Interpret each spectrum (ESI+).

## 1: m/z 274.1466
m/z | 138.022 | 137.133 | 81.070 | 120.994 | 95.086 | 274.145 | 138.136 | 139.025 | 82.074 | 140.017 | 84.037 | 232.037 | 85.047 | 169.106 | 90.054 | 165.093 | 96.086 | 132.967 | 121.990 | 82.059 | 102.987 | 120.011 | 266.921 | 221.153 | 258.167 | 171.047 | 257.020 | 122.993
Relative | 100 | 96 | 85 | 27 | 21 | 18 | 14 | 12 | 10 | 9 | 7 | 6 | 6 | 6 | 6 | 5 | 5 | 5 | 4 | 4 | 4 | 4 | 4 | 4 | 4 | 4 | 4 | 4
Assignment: Likely formula C13H23NO3S ([M+H]+, ion C13H24NO3S+). (p = 0.96). Retention 202 s.
Annotated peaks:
- m/z 274.145 C13H24NO3S+ (precursor)
- m/z 169.106 C10H17S+ loss of C3H7NO3
- m/z 165.093 C7H17O2S+ loss of C6H7NO
- m/z 140.017 C6H6NOS+ loss of C7H18O2
- m/z 138.022 C3H8NO3S+ loss of C10H16
- m/z 137.133 C10H17+ loss of C3H7NO3S
- m/z 121.990 C2H4NO3S+ loss of C11H20
- m/z 120.011 C3H6NO2S+ loss of C10H18O
- m/z 95.086 C7H11+ loss of C6H13NO3S
- m/z 90.054 C3H8NO2+ loss of C10H16OS
- m/z 81.070 C6H9+ loss of C7H15NO3S
Ranked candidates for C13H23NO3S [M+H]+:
- CC1(C)C2CCC1(C)C(NC(=O)CS(C)(=O)=O)C2 (in silico), p=0.14
- none of these, p=0.86

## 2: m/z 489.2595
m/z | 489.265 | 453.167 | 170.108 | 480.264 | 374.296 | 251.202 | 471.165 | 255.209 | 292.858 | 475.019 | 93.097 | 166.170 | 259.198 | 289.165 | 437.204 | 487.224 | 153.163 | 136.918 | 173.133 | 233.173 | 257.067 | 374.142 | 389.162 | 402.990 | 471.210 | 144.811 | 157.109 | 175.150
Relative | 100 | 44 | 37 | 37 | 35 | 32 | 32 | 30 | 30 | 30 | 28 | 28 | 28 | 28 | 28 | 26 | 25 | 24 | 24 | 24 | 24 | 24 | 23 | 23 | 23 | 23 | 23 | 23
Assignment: Not annotated. Retention 228 s.

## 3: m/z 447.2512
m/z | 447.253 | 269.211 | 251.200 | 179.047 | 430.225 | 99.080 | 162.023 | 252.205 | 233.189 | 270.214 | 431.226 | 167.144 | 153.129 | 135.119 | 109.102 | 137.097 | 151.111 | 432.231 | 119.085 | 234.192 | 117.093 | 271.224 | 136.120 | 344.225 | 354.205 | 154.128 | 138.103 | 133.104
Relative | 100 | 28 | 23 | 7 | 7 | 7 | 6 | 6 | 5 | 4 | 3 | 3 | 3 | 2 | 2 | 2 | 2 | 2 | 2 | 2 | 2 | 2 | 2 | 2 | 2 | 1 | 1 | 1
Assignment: Likely formula C21H38N2O6S ([M+H]+, ion C21H39N2O6S+). (p = 0.92). Retention 237 s.
Annotated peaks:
- m/z 447.253 C21H39N2O6S+ (precursor)
- m/z 430.225 C21H36NO6S+ loss of NH3
- m/z 271.224 C15H31N2S+ loss of C6H8O6
- m/z 269.211 C16H29O3+ loss of C5H10N2O3S
- m/z 251.200 C16H27O2+ loss of C5H12N2O4S
- m/z 167.144 C11H19O+
- m/z 162.023 C5H8NO3S+
- m/z 153.129 C10H17O+
- m/z 151.111 C10H15O+
- m/z 137.097 C9H13O+
- m/z 135.119 C10H15+
- m/z 133.104 C7H17S+
- m/z 119.085 C9H11+
- m/z 109.102 C8H13+
- m/z 99.080 C6H11O+

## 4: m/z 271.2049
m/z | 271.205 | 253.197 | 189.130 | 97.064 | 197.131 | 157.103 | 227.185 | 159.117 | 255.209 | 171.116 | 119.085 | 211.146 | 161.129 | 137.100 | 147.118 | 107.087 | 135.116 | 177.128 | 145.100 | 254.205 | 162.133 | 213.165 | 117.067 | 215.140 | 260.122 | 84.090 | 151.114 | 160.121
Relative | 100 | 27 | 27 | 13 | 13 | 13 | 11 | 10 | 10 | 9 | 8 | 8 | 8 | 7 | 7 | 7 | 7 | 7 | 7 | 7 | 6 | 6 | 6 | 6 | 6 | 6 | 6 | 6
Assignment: Ion formula C19H27O+; adduct and structure open. (p = 0.96). Retention 242 s.
Annotated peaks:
- m/z 271.205 C19H27O+ (precursor)
- m/z 253.197 C19H25+ loss of H2O
- m/z 213.165 C16H21+ loss of C3H6O
- m/z 197.131 C15H17+ loss of C4H10O
- m/z 189.130 C13H17O+ loss of C6H10
- m/z 177.128 C12H17O+ loss of C7H10
- m/z 171.116 C13H15+ loss of C6H12O
- m/z 159.117 C12H15+ loss of C7H12O
- m/z 157.103 C12H13+ loss of C7H14O
- m/z 147.118 C11H15+ loss of C8H12O
- m/z 145.100 C11H13+ loss of C8H14O
- m/z 135.116 C10H15+ loss of C9H12O
- m/z 119.085 C9H11+ loss of C10H16O
- m/z 107.087 C8H11+ loss of C11H16O
- m/z 97.064 C6H9O+ loss of C13H18

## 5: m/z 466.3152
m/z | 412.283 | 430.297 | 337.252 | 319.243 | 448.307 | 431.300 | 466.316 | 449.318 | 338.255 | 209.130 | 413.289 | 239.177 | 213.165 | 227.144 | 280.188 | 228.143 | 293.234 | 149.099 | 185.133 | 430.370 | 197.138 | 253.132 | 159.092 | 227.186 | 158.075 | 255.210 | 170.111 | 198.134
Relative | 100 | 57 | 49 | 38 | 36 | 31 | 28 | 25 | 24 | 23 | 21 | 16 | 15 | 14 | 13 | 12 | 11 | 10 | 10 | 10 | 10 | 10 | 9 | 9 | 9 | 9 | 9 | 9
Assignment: Tentative: glycocholic acid (C26H43NO6, [M+H]+), CC(CCC(=O)NCC(=O)O)C1CCC2C3C(O)CC4CC(O)CCC4(C)C3CC(O)C12C, or a close isomer. Retention 256 s.
Annotated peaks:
- m/z 466.316 C26H44NO6+ (precursor)
- m/z 448.307 C26H42NO5+ loss of H2O
- m/z 430.297 C26H40NO4+ loss of 2 H2O
- m/z 412.283 C26H38NO3+ loss of 3 H2O
- m/z 337.252 C24H33O+ loss of C2H11NO5
- m/z 319.243 C24H31+ loss of C2H13NO6
- m/z 239.177 C18H23+
- m/z 227.144 C16H19O+
- m/z 213.165 C16H21+
- m/z 185.133 C14H17+

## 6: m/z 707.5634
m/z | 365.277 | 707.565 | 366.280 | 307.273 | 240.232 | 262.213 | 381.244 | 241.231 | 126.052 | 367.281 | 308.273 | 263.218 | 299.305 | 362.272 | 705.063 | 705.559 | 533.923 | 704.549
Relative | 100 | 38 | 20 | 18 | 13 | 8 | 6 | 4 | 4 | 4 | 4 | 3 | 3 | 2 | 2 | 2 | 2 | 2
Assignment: Ion formula C38H76N4NaO6+; adduct and structure open. (p = 0.98). Retention 278 s.
Annotated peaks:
- m/z 308.273 C18H34N3O+
- m/z 240.232 C15H30NO+

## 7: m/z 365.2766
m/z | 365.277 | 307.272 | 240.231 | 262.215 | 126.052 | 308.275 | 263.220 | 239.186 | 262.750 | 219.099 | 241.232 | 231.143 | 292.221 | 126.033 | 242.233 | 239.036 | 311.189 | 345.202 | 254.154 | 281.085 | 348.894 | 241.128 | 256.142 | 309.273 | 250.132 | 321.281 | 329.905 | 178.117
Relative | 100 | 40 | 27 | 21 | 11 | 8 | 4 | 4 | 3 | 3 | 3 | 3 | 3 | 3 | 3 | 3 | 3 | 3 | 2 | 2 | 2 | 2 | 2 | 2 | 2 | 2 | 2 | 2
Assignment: [M+Na]+ of C19H38N2O3: Lauramidopropyl betaine, CCCCCCCCCCCC(=O)NCCC[N+](C)(C)CC(=O)[O-], or an isomer much like it. (p = 0.92). Retention 280 s.
Annotated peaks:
- m/z 365.277 C19H38N2NaO3+ (precursor)
- m/z 240.231 C15H30NO+ loss of C4H8NNaO2
- m/z 126.052 C4H9NNaO2+
Ranked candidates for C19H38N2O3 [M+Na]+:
- Lauramidopropyl betaine, CCCCCCCCCCCC(=O)NCCC[N+](C)(C)CC(=O)[O-], p=0.92
- none of these, p=0.08

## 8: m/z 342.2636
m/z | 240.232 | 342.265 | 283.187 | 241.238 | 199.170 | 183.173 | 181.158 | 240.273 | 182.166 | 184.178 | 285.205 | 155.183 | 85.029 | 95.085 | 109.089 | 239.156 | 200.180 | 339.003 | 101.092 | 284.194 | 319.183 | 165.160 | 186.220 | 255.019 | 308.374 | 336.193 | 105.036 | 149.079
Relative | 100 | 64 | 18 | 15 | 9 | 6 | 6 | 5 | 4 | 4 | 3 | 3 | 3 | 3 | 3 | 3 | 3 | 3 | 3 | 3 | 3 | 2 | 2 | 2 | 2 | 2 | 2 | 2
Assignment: Ion formula C19H36NO4+; adduct and structure open. Likely class: Fatty Acyls. (p = 1.00). Retention 285 s.
Annotated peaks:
- m/z 342.265 C19H36NO4+ (precursor)
- m/z 283.187 C16H27O4+ loss of C3H9N
- m/z 240.232 C15H30NO+ loss of C4H6O3
- m/z 199.170 C12H23O2+ loss of C7H13NO2
- m/z 183.173 C12H23O+ loss of C7H13NO3
- m/z 181.158 C12H21O+ loss of C7H15NO3

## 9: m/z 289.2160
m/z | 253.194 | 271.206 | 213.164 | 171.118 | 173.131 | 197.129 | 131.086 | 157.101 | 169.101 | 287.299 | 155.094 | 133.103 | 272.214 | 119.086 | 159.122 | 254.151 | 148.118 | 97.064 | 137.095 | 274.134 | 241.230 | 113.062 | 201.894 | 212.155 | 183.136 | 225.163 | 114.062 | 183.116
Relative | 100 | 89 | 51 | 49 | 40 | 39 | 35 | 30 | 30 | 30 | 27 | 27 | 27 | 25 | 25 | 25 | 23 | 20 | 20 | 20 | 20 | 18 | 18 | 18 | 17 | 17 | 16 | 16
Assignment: Ion formula C19H29O2+; adduct and structure open. Likely class: Steroids and steroid derivatives. (p = 1.00). Retention 288 s.
Annotated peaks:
- m/z 271.206 C19H27O+ loss of H2O
- m/z 253.194 C19H25+ loss of 2 H2O
- m/z 225.163 C17H21+ loss of C2H8O2
- m/z 213.164 C16H21+ loss of C3H8O2
- m/z 173.131 C13H17+ loss of C6H12O2
- m/z 171.118 C13H15+ loss of C6H14O2
- m/z 157.101 C12H13+ loss of C7H16O2
- m/z 137.095 C9H13O+ loss of C10H16O
- m/z 131.086 C10H11+ loss of C9H18O2
- m/z 119.086 C9H11+ loss of C10H18O2
- m/z 97.064 C6H9O+ loss of C13H20O
Ranked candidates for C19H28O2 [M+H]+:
- Dehydroepiandrosterone, CC12CCC3C(CC=C4CC(O)CCC43C)C1CCC2=O, p=0.24
- CC12CCC3C(CC=C4CC(O)CCC43C)C1=CCC2O, p=0.06
- 3beta-Hydroxy-5-androsten-16-one, CC12CCC3C(CC=C4CC(O)CCC43C)C1CC(=O)C2, p=0.05
- none of these, p=0.65

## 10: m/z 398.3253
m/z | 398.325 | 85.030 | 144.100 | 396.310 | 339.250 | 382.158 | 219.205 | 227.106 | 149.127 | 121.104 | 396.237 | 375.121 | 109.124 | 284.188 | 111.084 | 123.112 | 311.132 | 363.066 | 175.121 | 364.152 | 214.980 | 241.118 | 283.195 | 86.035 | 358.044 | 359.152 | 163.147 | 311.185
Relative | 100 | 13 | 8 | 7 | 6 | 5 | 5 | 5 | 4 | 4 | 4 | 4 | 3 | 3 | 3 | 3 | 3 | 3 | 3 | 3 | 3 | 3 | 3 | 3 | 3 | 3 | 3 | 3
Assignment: Lipid: CAR 16:1 (C23H43NO4, [M+H]+). Retention 341 s.
Annotated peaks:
- m/z 398.325 C23H44NO4+ (precursor)
- m/z 339.250 C20H35O4+ loss of C3H9N
- m/z 284.188 C15H26NO4+ loss of C8H18
- m/z 163.147 C12H19+
- m/z 144.100 C7H14NO2+
- m/z 85.030 C4H5O2+

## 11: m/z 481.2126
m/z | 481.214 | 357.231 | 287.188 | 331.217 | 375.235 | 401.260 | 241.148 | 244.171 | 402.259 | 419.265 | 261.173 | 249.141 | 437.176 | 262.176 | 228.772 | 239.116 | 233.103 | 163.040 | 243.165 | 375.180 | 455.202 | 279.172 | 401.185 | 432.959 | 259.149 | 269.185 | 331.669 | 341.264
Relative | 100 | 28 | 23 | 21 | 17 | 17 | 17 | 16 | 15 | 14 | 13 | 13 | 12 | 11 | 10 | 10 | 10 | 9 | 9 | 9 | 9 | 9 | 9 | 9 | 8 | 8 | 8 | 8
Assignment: Not annotated. Retention 372 s.

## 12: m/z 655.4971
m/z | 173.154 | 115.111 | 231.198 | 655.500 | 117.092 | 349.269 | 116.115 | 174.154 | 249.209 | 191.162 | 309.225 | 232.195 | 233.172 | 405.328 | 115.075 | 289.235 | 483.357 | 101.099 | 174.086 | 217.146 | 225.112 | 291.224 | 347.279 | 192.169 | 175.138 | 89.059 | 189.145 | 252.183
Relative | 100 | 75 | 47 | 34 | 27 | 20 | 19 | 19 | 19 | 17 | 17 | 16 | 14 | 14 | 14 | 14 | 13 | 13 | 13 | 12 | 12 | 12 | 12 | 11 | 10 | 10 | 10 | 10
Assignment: Likely formula C34H70O11 ([M+H]+, ion C34H71O11+). (p = 0.92). Retention 409 s.
Annotated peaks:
- m/z 655.500 C34H71O11+ (precursor)
- m/z 483.357 C24H51O9+ loss of C10H20O2
- m/z 347.279 C19H39O5+
- m/z 309.225 C15H33O6+
- m/z 289.235 C16H33O4+
- m/z 249.209 C13H29O4+
- m/z 231.198 C13H27O3+
- m/z 225.112 C12H17O4+
- m/z 217.146 C11H21O4+
- m/z 191.162 C10H23O3+
- m/z 173.154 C10H21O2+
- m/z 117.092 C6H13O2+
- m/z 115.111 C7H15O+
- m/z 115.075 C6H11O2+
- m/z 89.059 C4H9O2+
Ranked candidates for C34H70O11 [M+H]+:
- CCCCOC(C)COC(C)COC(C)COC(C)COC(C)COC(C)COC(C)COC(C)COC(C)COC(C)CO, p=0.23
- CCCCOCC(C)OCC(C)OCC(C)OCC(C)OCC(C)OCC(C)OCC(C)OCC(C)OCC(C)OCC(C)O (in silico), p=0.08
- none of these, p=0.69

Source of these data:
Species: Homo sapiens
MS platform: maXis
Run details: material: skin swab, armpit; method: reverse phase C18, positive ESI, Maxis Impact II; clinical group: healthy; time: Week 6
Dataset: Lululemon clothes study
